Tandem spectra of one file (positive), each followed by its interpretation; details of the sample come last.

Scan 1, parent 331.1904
above 40% of base peak: 67.0551 [C5H7+] 81.0706 [C6H9+] 93.0704 [C7H9+] 119.0859 [C9H11+] 121.1014 [C9H13+] 133.1014 [C10H13+] 187.1481 [C14H19+] 285.1850 [C19H25O2+ loss of CH2O2] 331.1901 [C20H27O4+ precursor] | 10-40%: 79.0549 [C6H7+] 91.0548 [C7H7+] 95.0862 [C7H11+] 98.9847 105.0704 [C8H9+] 107.0860 [C8H11+] 109.1016 [C8H13+] 127.0392 [C6H7O3+] 135.1175 [C10H15+] 145.1012 [C11H13+] 147.1168 [C11H15+] 157.1014 [C12H13+] 159.1168 [C12H15+] 171.1172 [C13H15+] 173.1322 [C13H17+] 185.1332 [C14H17+] 267.1747 [C19H23O+ loss of CH2O2 + H2O] 277.2166 313.1793
-> Ion formula C20H27O4+; adduct and structure open. Estimated probability 1.00. Collision energy 27.5.

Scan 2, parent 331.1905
above 40% of base peak: 98.9847 111.0445 [C6H7O2+] 125.0600 [C7H9O2+] 127.0392 [C6H7O3+] 331.1906 [C20H27O4+ precursor] | 10-40%: 67.0551 [C5H7+] 79.0550 [C6H7+] 81.0706 [C6H9+] 97.0654 [C6H9O+] 105.0703 [C8H9+] 119.0860 [C9H11+] 145.1014 [C11H13+] | below 10%: 69.0344 [C4H5O+] 83.0499 [C5H7O+] 91.0548 [C7H7+] 93.0706 [C7H9+] 107.0495 [C7H7O+] 107.0859 [C8H11+] 131.0856 [C10H11+] 133.1015 [C10H13+] 157.1014 [C12H13+] 159.1170 [C12H15+] 161.1327 [C12H17+] 171.1175 [C13H15+] 176.9893 189.1279 [C13H17O+] 203.1432 [C14H19O+] 313.1800 [C20H25O3+ loss of H2O]
-> Ion formula C20H27O4+; adduct and structure open. Estimated probability 1.00. Collision energy 27.5.

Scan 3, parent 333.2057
above 40% of base peak: 67.0549 [C5H7+] 81.0706 [C6H9+] 91.0549 [C7H7+] 93.0702 [C7H9+] 95.0862 [C7H11+] 98.9847 105.0702 [C8H9+] 107.0859 [C8H11+] 109.1016 [C8H13+] 119.0859 [C9H11+] 159.1169 [C12H15+] 315.1961 [C20H27O3+ loss of H2O] 333.2065 [C20H29O4+ precursor] | 10-40%: 55.0550 [C4H7+] 69.0707 [C5H9+] 79.0549 [C6H7+] 83.0498 [C5H7O+] 95.0496 [C6H7O+] 111.0449 [C6H7O2+] 121.1010 [C9H13+] 131.0853 [C10H11+] 133.0650 [C9H9O+] 133.1013 [C10H13+] 135.1171 [C10H15+] 145.1013 [C11H13+] 157.1009 [C12H13+] 273.1858 [C18H25O2+ loss of C2H4O2] 297.1861 [C20H25O2+ loss of 2 H2O]
-> Ion formula C20H29O4+; adduct and structure open. Estimated probability 1.00. Collision energy 27.5.

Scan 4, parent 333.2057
above 40% of base peak: 109.1015 [C8H13+] 119.0857 [C9H11+] | 10-40%: 67.0550 [C5H7+] 81.0705 [C6H9+] 91.0548 [C7H7+] 93.0703 [C7H9+] 95.0860 [C7H11+] 105.0702 [C8H9+] 107.0858 [C8H11+] 133.1011 [C10H13+] 147.0804 [C10H11O+] 161.0961 [C11H13O+] 165.0909 [C10H13O2+] 179.1066 [C11H15O2+] 207.1015 [C12H15O3+] 225.1117 [C12H17O4+] 315.1965 [C20H27O3+ loss of H2O] 333.2046 [C20H29O4+ precursor] | below 10%: 69.0342 [C4H5O+] 79.0547 [C6H7+] 97.0290 [C5H5O2+] 109.0652 [C7H9O+] 121.1015 [C9H13+] 123.0806 [C8H11O+] 137.1323 [C10H17+] 143.0854 [C11H11+] 189.0910 [C12H13O2+] 297.1842
-> Ion formula C20H29O4+; adduct and structure open. Estimated probability 1.00. Collision energy 27.5.

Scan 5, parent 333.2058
above 40% of base peak: 109.0288 [C6H5O2+] 109.1015 [C8H13+] 119.0858 [C9H11+] | 10-40%: 67.0550 [C5H7+] 81.0341 [C5H5O+] 81.0705 [C6H9+] 91.0548 [C7H7+] 93.0704 [C7H9+] 95.0860 [C7H11+] 105.0702 [C8H9+] 107.0859 [C8H11+] 109.0653 [C7H9O+] 121.1015 [C9H13+] 133.1013 [C10H13+] 135.1169 [C10H15+] 143.0853 [C11H11+] 147.0802 [C10H11O+] 159.1167 [C12H15+] 161.0959 [C11H13O+] 165.0911 [C10H13O2+] 207.1018 [C12H15O3+] 225.1122 [C12H17O4+] 297.1847 [C20H25O2+ loss of 2 H2O] 315.1954 [C20H27O3+ loss of H2O] 333.2060 [C20H29O4+ precursor] | below 10%: 79.0548 [C6H7+] 127.0393 [C6H7O3+] 179.1066 [C11H15O2+]
-> Ion formula C20H29O4+; adduct and structure open. Estimated probability 1.00. Collision energy 27.5.

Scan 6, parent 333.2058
above 40% of base peak: 109.0288 [C6H5O2+] 109.1016 [C8H13+] 119.0858 [C9H11+] | 10-40%: 67.0551 [C5H7+] 79.0549 [C6H7+] 81.0342 [C5H5O+] 81.0706 [C6H9+] 91.0548 [C7H7+] 93.0704 [C7H9+] 95.0861 [C7H11+] 105.0703 [C8H9+] 107.0860 [C8H11+] 121.1013 [C9H13+] 133.1013 [C10H13+] 137.0599 [C8H9O2+] 147.0805 [C10H11O+] 161.0962 [C11H13O+] 165.0911 [C10H13O2+] 167.0707 [C9H11O3+] 179.1069 [C11H15O2+] 189.0911 [C12H13O2+] 207.1017 [C12H15O3+] 225.1123 [C12H17O4+] 315.1960 [C20H27O3+ loss of H2O] 333.2066 [C20H29O4+ precursor] | below 10%: 133.0651 [C9H9O+] 137.1326 [C10H17+] 288.0994
-> Ion formula C20H29O4+; adduct and structure open. Estimated probability 1.00. Collision energy 27.5.

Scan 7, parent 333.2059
above 40% of base peak: 107.0859 [C8H11+] 109.0650 [C7H9O+] 119.0857 [C9H11+] 297.1847 [C20H25O2+ loss of 2 H2O] 315.1952 [C20H27O3+ loss of H2O] 333.2055 [C20H29O4+ precursor] | 10-40%: 67.0549 [C5H7+] 79.0549 [C6H7+] 81.0705 [C6H9+] 91.0549 [C7H7+] 93.0704 [C7H9+] 95.0860 [C7H11+] 105.0702 [C8H9+] 109.0287 [C6H5O2+] 109.1014 [C8H13+] 111.0443 [C6H7O2+] 121.1014 [C9H13+] 131.0858 [C10H11+] 133.1012 [C10H13+] 135.0805 [C9H11O+] 145.1012 [C11H13+] 157.1010 [C12H13+] 159.1168 [C12H15+] 171.1166 [C13H15+] 269.1902 [C19H25O+ loss of CH2O2 + H2O] 273.1852 [C18H25O2+ loss of C2H4O2] 287.1998 289.1790
-> Ion formula C20H29O4+; adduct and structure open. Estimated probability 1.00. Collision energy 27.5.

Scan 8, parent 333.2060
above 40% of base peak: 95.0861 [C7H11+] 105.0704 [C8H9+] 107.0861 [C8H11+] 109.1016 [C8H13+] 119.0858 [C9H11+] 315.1959 [C20H27O3+ loss of H2O] 333.2064 [C20H29O4+ precursor] | 10-40%: 67.0550 [C5H7+] 81.0707 [C6H9+] 91.0548 [C7H7+] 93.0705 [C7H9+] 97.0654 [C6H9O+] 111.0446 [C6H7O2+] 121.1015 [C9H13+] 131.0856 [C10H11+] 133.0650 [C9H9O+] 133.1015 [C10H13+] 145.1020 [C11H13+] 147.0802 [C10H11O+] 157.1014 [C12H13+] 159.1167 [C12H15+] 161.0965 [C11H13O+] 165.0913 [C10H13O2+] 179.1068 [C11H15O2+] 187.1121 [C13H15O+] 219.1380 [C14H19O2+] 273.1847 [C18H25O2+ loss of C2H4O2] 297.1844
-> Ion formula C20H29O4+; adduct and structure open. Estimated probability 1.00. Collision energy 27.5.

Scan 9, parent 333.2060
above 40% of base peak: 109.1016 [C8H13+] 119.0859 [C9H11+] | 10-40%: 67.0551 [C5H7+] 81.0706 [C6H9+] 91.0548 [C7H7+] 93.0705 [C7H9+] 95.0862 [C7H11+] 97.0289 [C5H5O2+] 105.0703 [C8H9+] 107.0861 [C8H11+] 133.1014 [C10H13+] 137.1322 [C10H17+] 147.0805 [C10H11O+] 161.0965 [C11H13O+] 165.0915 [C10H13O2+] 179.1067 [C11H15O2+] 189.0911 [C12H13O2+] 207.1018 [C12H15O3+] 225.1125 [C12H17O4+] 315.1956 [C20H27O3+ loss of H2O] 333.2057 [C20H29O4+ precursor] | below 10%: 79.0550 [C6H7+] 111.0446 [C6H7O2+] 121.1016 [C9H13+] 133.0651 [C9H9O+] 159.1169 [C12H15+] 187.1116 [C13H15O+] 297.1852 [C20H25O2+ loss of 2 H2O]
-> Ion formula C20H29O4+; adduct and structure open. Estimated probability 1.00. Collision energy 27.5.

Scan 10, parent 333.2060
above 40% of base peak: 95.0861 [C7H11+] 107.0860 [C8H11+] 133.1013 [C10H13+] 287.2007 [C19H27O2+ loss of CH2O2] 315.1955 [C20H27O3+ loss of H2O] 333.2051 [C20H29O4+ precursor] | 10-40%: 55.0550 [C4H7+] 67.0550 [C5H7+] 69.0707 [C5H9+] 79.0550 [C6H7+] 81.0706 [C6H9+] 91.0549 [C7H7+] 93.0705 [C7H9+] 105.0704 [C8H9+] 109.1015 [C8H13+] 119.0857 [C9H11+] 121.1014 [C9H13+] 131.0858 [C10H11+] 135.1171 [C10H15+] 145.1012 [C11H13+] 147.1169 [C11H15+] 157.1012 [C12H13+] 159.1169 [C12H15+] 161.1323 [C12H17+] 187.1483 [C14H19+] 203.1796 [C15H23+] 269.1895 297.1852 [C20H25O2+ loss of 2 H2O]
-> Ion formula C20H29O4+; adduct and structure open. Estimated probability 1.00. Collision energy 27.5.

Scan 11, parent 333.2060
above 40% of base peak: 119.0859 [C9H11+] 135.0806 [C9H11O+] 297.1851 [C20H25O2+ loss of 2 H2O] 315.1957 [C20H27O3+ loss of H2O] 333.2061 [C20H29O4+ precursor] | 10-40%: 67.0551 [C5H7+] 79.0549 [C6H7+] 81.0706 [C6H9+] 91.0548 [C7H7+] 93.0706 [C7H9+] 95.0861 [C7H11+] 105.0703 [C8H9+] 107.0860 [C8H11+] 109.1016 [C8H13+] 121.1016 [C9H13+] 133.1014 [C10H13+] 137.0961 [C9H13O+] 143.0856 [C11H11+] 145.1012 [C11H13+] 147.1171 [C11H15+] 157.1015 [C12H13+] 159.1171 [C12H15+] 161.0965 [C11H13O+] 171.1171 [C13H15+] 175.1119 [C12H15O+] 255.1749 [C18H23O+ loss of C2H6O3] 269.1899 [C19H25O+ loss of CH2O2 + H2O] 287.2004 [C19H27O2+ loss of CH2O2]
-> Likely formula C20H28O4 ([M+H]+, ion C20H29O4+). Estimated probability 0.83. Collision energy 27.5.

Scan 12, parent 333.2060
above 40% of base peak: 109.1016 [C8H13+] | 10-40%: 67.0550 [C5H7+] 81.0706 [C6H9+] 91.0547 [C7H7+] 93.0705 [C7H9+] 95.0860 [C7H11+] 97.0290 [C5H5O2+] 105.0703 [C8H9+] 107.0860 [C8H11+] 119.0859 [C9H11+] 133.1014 [C10H13+] 147.0806 [C10H11O+] 161.0961 [C11H13O+] 165.0913 [C10H13O2+] 179.1063 [C11H15O2+] 189.0917 [C12H13O2+] 207.1017 [C12H15O3+] 225.1127 [C12H17O4+] 315.1951 [C20H27O3+ loss of H2O] 333.2056 [C20H29O4+ precursor] | below 10%: 79.0550 [C6H7+] 121.1015 [C9H13+] 133.0652 [C9H9O+] 137.1324 [C10H17+] 145.1012 [C11H13+] 159.1171 [C12H15+] 187.1121 [C13H15O+] 297.1848 [C20H25O2+ loss of 2 H2O]
-> Ion formula C20H29O4+; adduct and structure open. Estimated probability 1.00. Collision energy 27.5.

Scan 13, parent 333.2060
above 40% of base peak: 135.0805 [C9H11O+] 333.2060 [C20H29O4+ precursor] | 10-40%: 69.0343 [C4H5O+] 79.0549 [C6H7+] 81.0705 [C6H9+] 83.0498 [C5H7O+] 91.0547 [C7H7+] 93.0704 [C7H9+] 95.0860 [C7H11+] 99.0810 [C6H11O+] 105.0702 [C8H9+] 107.0860 [C8H11+] 109.1017 [C8H13+] 119.0859 [C9H11+] 121.0651 [C8H9O+] 121.1015 [C9H13+] 123.0808 [C8H11O+] 137.0962 [C9H13O+] 217.1227 [C14H17O2+] 315.1954 [C20H27O3+ loss of H2O] | below 10%: 67.0550 [C5H7+] 109.0653 [C7H9O+] 133.1012 [C10H13+] 145.1015 [C11H13+] 147.1170 [C11H15+] 149.0964 [C10H13O+] 175.1119 [C12H15O+] 297.1851 [C20H25O2+ loss of 2 H2O]
-> Likely formula C20H28O4 ([M+H]+, ion C20H29O4+). Estimated probability 0.84. Collision energy 27.5.

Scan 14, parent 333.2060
above 40% of base peak: 109.0288 [C6H5O2+] 333.2059 [C20H29O4+ precursor] | 10-40%: 67.0550 [C5H7+] 69.0708 [C5H9+] 79.0549 [C6H7+] 81.0342 [C5H5O+] 81.0706 [C6H9+] 91.0548 [C7H7+] 93.0705 [C7H9+] 95.0860 [C7H11+] 98.9846 105.0704 [C8H9+] 107.0860 [C8H11+] 109.1016 [C8H13+] 119.0857 [C9H11+] 121.1014 [C9H13+] 127.0392 [C6H7O3+] 133.1012 [C10H13+] 135.0804 [C9H11O+] 135.1168 [C10H15+] 137.0597 [C8H9O2+] 151.0754 [C9H11O2+] 159.1171 [C12H15+] 167.0706 [C9H11O3+] 273.0393 288.1002 297.1850 [C20H25O2+ loss of 2 H2O] 315.1956 [C20H27O3+ loss of H2O]
-> Ion formula C20H29O4+; adduct and structure open. Estimated probability 1.00. Collision energy 27.5.

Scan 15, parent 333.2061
above 40% of base peak: 109.0289 [C6H5O2+] 109.1017 [C8H13+] | 10-40%: 67.0551 [C5H7+] 79.0550 [C6H7+] 81.0342 [C5H5O+] 81.0705 [C6H9+] 91.0549 [C7H7+] 93.0707 [C7H9+] 95.0862 [C7H11+] 105.0705 [C8H9+] 107.0862 [C8H11+] 119.0859 [C9H11+] 133.1017 [C10H13+] 147.0807 [C10H11O+] 161.0965 [C11H13O+] 165.0915 [C10H13O2+] 225.1123 [C12H17O4+] 315.1957 [C20H27O3+ loss of H2O] 333.2059 [C20H29O4+ precursor] | below 10%: 97.0288 [C5H5O2+] 111.0444 [C6H7O2+] 121.1017 [C9H13+] 127.0392 [C6H7O3+] 145.1007 [C11H13+] 159.1174 [C12H15+] 179.1065 [C11H15O2+] 207.1015 [C12H15O3+] 297.1861 [C20H25O2+ loss of 2 H2O]
-> Ion formula C20H29O4+; adduct and structure open. Estimated probability 1.00. Collision energy 27.5.

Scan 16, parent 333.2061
above 40% of base peak: 95.0861 [C7H11+] 105.0703 [C8H9+] 107.0859 [C8H11+] 109.1016 [C8H13+] 119.0857 [C9H11+] 315.1958 [C20H27O3+ loss of H2O] 333.2062 [C20H29O4+ precursor] | 10-40%: 55.0550 [C4H7+] 67.0550 [C5H7+] 69.0705 [C5H9+] 81.0708 [C6H9+] 91.0548 [C7H7+] 93.0705 [C7H9+] 98.9846 111.0445 [C6H7O2+] 121.1017 [C9H13+] 133.0652 [C9H9O+] 133.1016 [C10H13+] 137.1328 [C10H17+] 145.1014 [C11H13+] 147.0810 [C10H11O+] 157.1013 [C12H13+] 161.0966 [C11H13O+] 165.0915 [C10H13O2+] 187.1119 [C13H15O+] 207.1019 [C12H15O3+] 225.1124 [C12H17O4+] 297.1852 [C20H25O2+ loss of 2 H2O]
-> Ion formula C20H29O4+; adduct and structure open. Estimated probability 1.00. Collision energy 27.5.

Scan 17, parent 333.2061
above 40% of base peak: 67.0552 [C5H7+] 95.0862 [C7H11+] 105.0704 [C8H9+] 107.0861 [C8H11+] 109.1017 [C8H13+] 119.0860 [C9H11+] 315.1956 [C20H27O3+ loss of H2O] 333.2065 [C20H29O4+ precursor] | 10-40%: 69.0707 [C5H9+] 79.0549 [C6H7+] 81.0707 [C6H9+] 91.0549 [C7H7+] 93.0706 [C7H9+] 97.0655 [C6H9O+] 109.0288 [C6H5O2+] 111.0444 [C6H7O2+] 121.1015 [C9H13+] 133.0654 [C9H9O+] 133.1013 [C10H13+] 143.0858 [C11H11+] 145.1013 [C11H13+] 147.0808 [C10H11O+] 157.1017 [C12H13+] 159.1172 [C12H15+] 165.0913 [C10H13O2+] 207.1020 [C12H15O3+] 225.1124 [C12H17O4+] 297.1848 [C20H25O2+ loss of 2 H2O]
-> Ion formula C20H29O4+; adduct and structure open. Estimated probability 1.00. Collision energy 27.5.

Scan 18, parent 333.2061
above 40% of base peak: 95.0862 [C7H11+] 109.1017 [C8H13+] 119.0859 [C9H11+] 315.1954 [C20H27O3+ loss of H2O] 333.2057 [C20H29O4+ precursor] | 10-40%: 67.0551 [C5H7+] 69.0707 [C5H9+] 81.0707 [C6H9+] 91.0548 [C7H7+] 93.0706 [C7H9+] 97.0654 [C6H9O+] 105.0704 [C8H9+] 107.0860 [C8H11+] 111.0444 [C6H7O2+] 121.1017 [C9H13+] 133.0651 [C9H9O+] 133.1012 [C10H13+] 145.1017 [C11H13+] 147.0810 [C10H11O+] 157.1009 [C12H13+] 159.1170 [C12H15+] 161.0959 [C11H13O+] 165.0914 [C10H13O2+] 179.1069 [C11H15O2+] 187.1121 [C13H15O+] 207.1020 [C12H15O3+] 219.1381 [C14H19O2+] 297.1850 [C20H25O2+ loss of 2 H2O]
-> Ion formula C20H29O4+; adduct and structure open. Estimated probability 1.00. Collision energy 27.5.

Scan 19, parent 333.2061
above 40% of base peak: 67.0551 [C5H7+] 95.0861 [C7H11+] 105.0702 [C8H9+] 109.1016 [C8H13+] 119.0858 [C9H11+] 133.0650 [C9H9O+] 315.1956 [C20H27O3+ loss of H2O] 333.2056 [C20H29O4+ precursor] | 10-40%: 79.0550 [C6H7+] 81.0706 [C6H9+] 91.0548 [C7H7+] 93.0703 [C7H9+] 97.0650 [C6H9O+] 107.0860 [C8H11+] 111.0445 [C6H7O2+] 121.1014 [C9H13+] 131.0856 [C10H11+] 133.1014 [C10H13+] 143.0860 [C11H11+] 145.1012 [C11H13+] 147.0801 [C10H11O+] 157.1015 [C12H13+] 159.1167 [C12H15+] 165.0912 [C10H13O2+] 187.1121 [C13H15O+] 207.1017 [C12H15O3+] 225.1117 [C12H17O4+] 297.1857 [C20H25O2+ loss of 2 H2O]
-> Ion formula C20H29O4+; adduct and structure open. Estimated probability 1.00. Collision energy 27.5.

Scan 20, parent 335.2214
above 40% of base peak: 67.0551 [C5H7+] 81.0704 [C6H9+] 95.0861 [C7H11+] 107.0859 [C8H11+] 109.1016 [C8H13+] 119.0858 [C9H11+] 299.2007 [C20H27O2+ loss of 2 H2O] 317.2112 [C20H29O3+ loss of H2O] 335.2217 [C20H31O4+ precursor] | 10-40%: 55.0551 [C4H7+] 69.0706 [C5H9+] 79.0550 [C6H7+] 91.0548 [C7H7+] 93.0704 [C7H9+] 105.0703 [C8H9+] 111.0447 [C6H7O2+] 111.0807 [C7H11O+] 121.1013 [C9H13+] 123.1173 [C9H15+] 131.0858 [C10H11+] 133.1014 [C10H13+] 135.0804 [C9H11O+] 137.0963 [C9H13O+] 145.1015 [C11H13+] 147.1169 [C11H15+] 159.1170 [C12H15+] 257.1906 [C18H25O+ loss of C2H6O3] 281.1909 [C20H25O+ loss of 3 H2O]
-> Ion formula C20H31O4+; adduct and structure open. Estimated probability 1.00. Collision energy 27.5.

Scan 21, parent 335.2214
above 40% of base peak: 317.2112 [C20H29O3+ loss of H2O] 335.2215 [C20H31O4+ precursor] | 10-40%: 67.0551 [C5H7+] 69.0706 [C5H9+] 79.0550 [C6H7+] 81.0705 [C6H9+] 93.0704 [C7H9+] 95.0861 [C7H11+] 105.0703 [C8H9+] 107.0860 [C8H11+] 109.1015 [C8H13+] 111.0444 [C6H7O2+] 119.0858 [C9H11+] 121.1014 [C9H13+] 133.1012 [C10H13+] 135.1171 [C10H15+] 147.1167 [C11H15+] 159.1171 [C12H15+] 299.2003 [C20H27O2+ loss of 2 H2O] | below 10%: 55.0549 [C4H7+] 91.0547 [C7H7+] 109.0651 [C7H9O+] 123.1170 [C9H15+] 131.0855 [C10H11+] 137.0959 [C9H13O+] 145.1011 [C11H13+] 161.1327 [C12H17+] 173.1326 [C13H17+]
-> Ion formula C20H31O4+; adduct and structure open. Estimated probability 1.00. Collision energy 27.5.

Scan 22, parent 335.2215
above 40% of base peak: 125.0963 [C8H13O+] | 10-40%: 99.0809 [C6H11O+] 105.0702 [C8H9+] 107.0859 [C8H11+] 119.0858 [C9H11+] 121.1014 [C9H13+] 193.1223 [C12H17O2+] | below 10%: 55.0550 67.0551 [C5H7+] 69.0343 69.0706 [C5H9+] 79.0548 [C6H7+] 81.0706 [C6H9+] 83.0498 91.0547 [C7H7+] 93.0704 [C7H9+] 95.0496 95.0862 [C7H11+] 109.1015 133.1012 [C10H13+] 147.1168 [C11H15+] 149.0958 [C10H13O+] 163.0389 [C9H7O3+] 175.1116 [C12H15O+] 211.1327 [C12H19O3+] 289.2171 317.2098 335.2211 [C20H31O4+ precursor]
-> Ion formula C20H31O4+; adduct and structure open. Estimated probability 1.00. Collision energy 27.5.

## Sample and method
Species named by the depositors: Solidago canadensis
Instrument: Q Exactive
Data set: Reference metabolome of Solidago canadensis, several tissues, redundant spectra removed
